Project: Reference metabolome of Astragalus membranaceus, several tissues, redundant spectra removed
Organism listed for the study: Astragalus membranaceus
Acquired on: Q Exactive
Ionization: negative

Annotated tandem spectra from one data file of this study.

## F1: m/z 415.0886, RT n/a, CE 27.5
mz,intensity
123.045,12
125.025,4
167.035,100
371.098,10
Likely formula C17H20O12 ([M-H]-, ion C17H19O12-).
Fragment ions: 371.098 C16H19O10- | 167.035 C8H7O4- | 125.025 C6H5O3- | 123.045 C7H7O2-

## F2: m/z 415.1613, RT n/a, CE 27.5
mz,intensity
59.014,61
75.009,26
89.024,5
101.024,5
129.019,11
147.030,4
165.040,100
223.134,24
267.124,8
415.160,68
Likely formula C19H28O10 ([M-H]-, ion C19H27O10-).
Fragment ions: 415.160 C19H27O10- precursor | 267.124 C14H19O5- | 223.134 C13H19O3- | 165.040 C5H9O6- | 147.030 C5H7O5- | 129.019 C5H5O4- | 101.024 C4H5O3- | 89.024 C3H5O3- | 75.009 C2H3O3- | 59.014 C2H3O2-

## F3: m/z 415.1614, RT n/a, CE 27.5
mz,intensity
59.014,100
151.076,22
Likely formula C19H28O10 ([M-H]-, ion C19H27O10-).
Fragment ions: 151.076 C9H11O2- | 59.014 C2H3O2-

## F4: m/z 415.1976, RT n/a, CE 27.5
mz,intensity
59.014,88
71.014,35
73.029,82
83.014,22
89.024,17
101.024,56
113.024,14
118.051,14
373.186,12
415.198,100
Likely formula C20H32O9 ([M-H]-, ion C20H31O9-).
Fragment ions: 415.198 C20H31O9- precursor | 373.186 C18H29O8- | 113.024 C5H5O3- | 101.024 C4H5O3- | 89.024 C3H5O3- | 83.014 C4H3O2- | 73.029 C3H5O2- | 71.014 C3H3O2- | 59.014 C2H3O2-

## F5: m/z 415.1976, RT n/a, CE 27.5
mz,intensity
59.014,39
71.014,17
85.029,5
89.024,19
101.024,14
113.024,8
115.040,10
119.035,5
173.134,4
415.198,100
Likely formula C20H32O9 ([M-H]-, ion C20H31O9-).
Fragment ions: 415.198 C20H31O9- precursor | 173.134 C13H17- | 119.035 C4H7O4- | 115.040 C5H7O3- | 113.024 C5H5O3- | 101.024 C4H5O3- | 89.024 C3H5O3- | 85.029 C4H5O2- | 71.014 C3H3O2- | 59.014 C2H3O2-
